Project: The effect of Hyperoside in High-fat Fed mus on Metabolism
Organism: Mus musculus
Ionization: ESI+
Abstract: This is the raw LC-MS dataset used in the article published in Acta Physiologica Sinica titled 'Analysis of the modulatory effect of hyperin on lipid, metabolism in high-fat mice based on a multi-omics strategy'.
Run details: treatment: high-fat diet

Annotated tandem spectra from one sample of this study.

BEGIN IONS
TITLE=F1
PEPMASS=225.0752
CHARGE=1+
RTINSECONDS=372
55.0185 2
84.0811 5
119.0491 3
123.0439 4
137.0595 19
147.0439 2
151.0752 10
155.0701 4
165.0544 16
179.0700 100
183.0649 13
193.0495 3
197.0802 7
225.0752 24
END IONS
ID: Main product ions: 197.0802 C10H13O4+, 183.0649 C9H11O4+, 179.0700 C10H11O3+, 165.0544 C9H9O3+, 151.0752 C9H11O2+, 137.0595 C8H9O2+. C11H13O5+; most likely C11H12O5 as [M+H]+. No structure assigned. Confidence 0.93.

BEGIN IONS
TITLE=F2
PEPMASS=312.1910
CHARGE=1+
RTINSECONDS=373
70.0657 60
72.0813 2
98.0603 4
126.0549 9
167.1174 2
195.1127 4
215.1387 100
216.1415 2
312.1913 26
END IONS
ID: Assigned ions: 215.1387 C10H19N2O3+, 195.1127 C10H15N2O2+, 126.0549 C6H8NO2+, 98.0603 C5H8NO+, 70.0657 C4H8N+. C15H26N3O4+; most likely C15H25N3O4 as [M+H]+. No structure assigned. Likely class: Polypeptides. Confidence 0.97.
Chance of each structure for C15H25N3O4 [M+H]+: Pro-Pro-Val, CC(C)C(NC(=O)C1CCCN1C(=O)C1CCCN1)C(=O)O, p=39% | Val-pro-pro, CC(C)C(N)C(=O)N1CCCC1C(=O)N1CCCC1C(=O)O, p=11% | Pro-Val-Pro, CC(C)C(NC(=O)C1CCCN1)C(=O)N1CCCC1C(=O)O, p=7% | something else, p=43%

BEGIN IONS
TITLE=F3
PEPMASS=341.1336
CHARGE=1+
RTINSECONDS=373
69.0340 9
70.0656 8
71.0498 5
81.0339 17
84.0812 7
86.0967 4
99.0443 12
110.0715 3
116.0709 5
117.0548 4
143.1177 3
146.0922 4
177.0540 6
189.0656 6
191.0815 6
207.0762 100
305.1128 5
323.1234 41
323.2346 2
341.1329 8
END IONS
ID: Best ion formula, uncertain: C15H21N2O7+. Confidence 0.57.
Chance of each structure for C15H20N2O7 [M+H]+: Cc1cc2[nH]c(=O)c(=O)n(CC(O)C(O)C(O)CO)c2cc1CO (in silico), p=12% | something else, p=88%

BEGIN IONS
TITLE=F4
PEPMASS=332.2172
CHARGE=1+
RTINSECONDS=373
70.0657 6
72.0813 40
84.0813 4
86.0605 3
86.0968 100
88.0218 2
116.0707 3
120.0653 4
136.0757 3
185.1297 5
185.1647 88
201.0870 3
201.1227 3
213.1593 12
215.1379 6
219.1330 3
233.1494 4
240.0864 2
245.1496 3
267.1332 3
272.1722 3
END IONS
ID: C15H30N3O5+; most likely C15H29N3O5 as [M+H]+. No structure assigned. Confidence 0.97.
Chance of each structure for C15H29N3O5 [M+H]+: Leu-Val-Thr, CC(C)CC(N)C(=O)NC(C(=O)NC(C(=O)O)C(C)O)C(C)C, p=9% | Ile-Val-Thr, CCC(C)C(N)C(=O)NC(C(=O)NC(C(=O)O)C(C)O)C(C)C, p=3% | something else, p=88%

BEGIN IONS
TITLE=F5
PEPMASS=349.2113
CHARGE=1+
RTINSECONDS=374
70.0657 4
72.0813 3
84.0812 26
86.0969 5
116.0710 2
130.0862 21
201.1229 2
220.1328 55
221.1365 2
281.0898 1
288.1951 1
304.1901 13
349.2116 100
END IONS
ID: Formula C19H28N2O4 ([M+H]+), rings plus double bonds: 7. No structure assigned.

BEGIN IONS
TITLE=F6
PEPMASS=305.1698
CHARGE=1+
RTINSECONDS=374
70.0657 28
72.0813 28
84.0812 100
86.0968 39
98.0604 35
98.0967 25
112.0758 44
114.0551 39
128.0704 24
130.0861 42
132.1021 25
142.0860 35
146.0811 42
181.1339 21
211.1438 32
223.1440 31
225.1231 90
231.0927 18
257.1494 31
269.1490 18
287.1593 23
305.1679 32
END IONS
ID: C13H25N2O6+; most likely C13H24N2O6 as [M+H]+. No structure assigned. Confidence 0.92.

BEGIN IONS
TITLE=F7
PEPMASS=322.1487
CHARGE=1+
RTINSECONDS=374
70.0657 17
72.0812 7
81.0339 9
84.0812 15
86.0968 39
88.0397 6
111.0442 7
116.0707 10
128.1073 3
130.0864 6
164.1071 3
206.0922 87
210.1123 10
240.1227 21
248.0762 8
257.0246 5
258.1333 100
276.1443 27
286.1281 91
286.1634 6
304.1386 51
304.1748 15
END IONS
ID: C13H24NO8+; most likely C13H23NO8 as [M+H]+. No structure assigned. Likely class: Carboxylic acids and derivatives. Confidence 0.94.

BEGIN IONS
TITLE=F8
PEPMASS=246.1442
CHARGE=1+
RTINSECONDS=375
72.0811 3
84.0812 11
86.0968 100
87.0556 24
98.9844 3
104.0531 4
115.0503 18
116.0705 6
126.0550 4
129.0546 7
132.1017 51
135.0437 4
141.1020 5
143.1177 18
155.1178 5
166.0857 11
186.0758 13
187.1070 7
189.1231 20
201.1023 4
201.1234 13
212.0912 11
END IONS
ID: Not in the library, but it fragments like aspartylleucine (CC(C)CC(NC(=O)C(N)CC(=O)O)C(=O)O) offset by -0.9840 = +HN -O. Ion C10H20N3O4+, neutral C10H19N3O4. Suggests O replaced by NH (such as acid to amide). The formula is firmer than the structure.

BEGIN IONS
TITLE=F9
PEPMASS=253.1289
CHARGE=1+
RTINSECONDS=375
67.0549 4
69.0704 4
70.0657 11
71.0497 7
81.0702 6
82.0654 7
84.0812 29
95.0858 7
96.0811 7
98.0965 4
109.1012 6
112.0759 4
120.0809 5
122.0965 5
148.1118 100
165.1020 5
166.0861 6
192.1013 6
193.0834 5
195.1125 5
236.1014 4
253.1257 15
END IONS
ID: Assigned ions: 148.1118 C10H14N+, 84.0812 C5H10N+. C11H17N4O3+; most likely C11H16N4O3 as [M+H]+. No structure assigned. Confidence 0.78.

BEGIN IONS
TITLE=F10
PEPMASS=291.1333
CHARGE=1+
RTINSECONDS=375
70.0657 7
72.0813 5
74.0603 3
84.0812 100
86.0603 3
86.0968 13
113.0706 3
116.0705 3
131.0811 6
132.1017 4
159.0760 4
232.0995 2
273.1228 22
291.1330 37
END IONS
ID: The ion is C15H19N2O4+. Confidence 0.98.

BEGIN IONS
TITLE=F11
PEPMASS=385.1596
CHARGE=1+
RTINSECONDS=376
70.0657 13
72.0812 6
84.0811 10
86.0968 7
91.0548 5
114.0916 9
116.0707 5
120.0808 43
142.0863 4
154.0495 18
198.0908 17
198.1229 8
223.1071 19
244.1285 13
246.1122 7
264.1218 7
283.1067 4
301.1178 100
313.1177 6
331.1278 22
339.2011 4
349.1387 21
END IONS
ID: Peaks explained: 301.1178 C16H17N2O4+, 120.0808 C8H10N+. C17H25N2O8+; most likely C17H24N2O8 as [M+H]+. No structure assigned. Likely class: Carboxylic acids and derivatives. Confidence 0.95.
Chance of each structure for C17H24N2O8 [M+H]+: O=C(O)CNC(=O)C(Cc1ccccc1)NCC(=O)C(O)C(O)C(O)CO (in silico), p=9% | O=C(O)CNC(=O)C(Cc1ccccc1)NCC1(O)OC(CO)C(O)C1O (in silico), p=6% | something else, p=85%

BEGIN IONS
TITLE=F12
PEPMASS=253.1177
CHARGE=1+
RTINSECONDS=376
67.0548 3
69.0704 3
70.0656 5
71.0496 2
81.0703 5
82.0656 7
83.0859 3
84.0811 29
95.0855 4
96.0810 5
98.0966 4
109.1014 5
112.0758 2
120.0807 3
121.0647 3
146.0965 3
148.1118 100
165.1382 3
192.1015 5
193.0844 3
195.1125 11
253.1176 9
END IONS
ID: Main product ions: 195.1125 C10H15N2O2+, 192.1015 C11H14NO2+, 148.1118 C10H14N+, 96.0810 C6H10N+, 84.0811 C5H10N+, 82.0656 C5H8N+. Best ion formula, uncertain: C12H17N2O4+. Confidence 0.89.
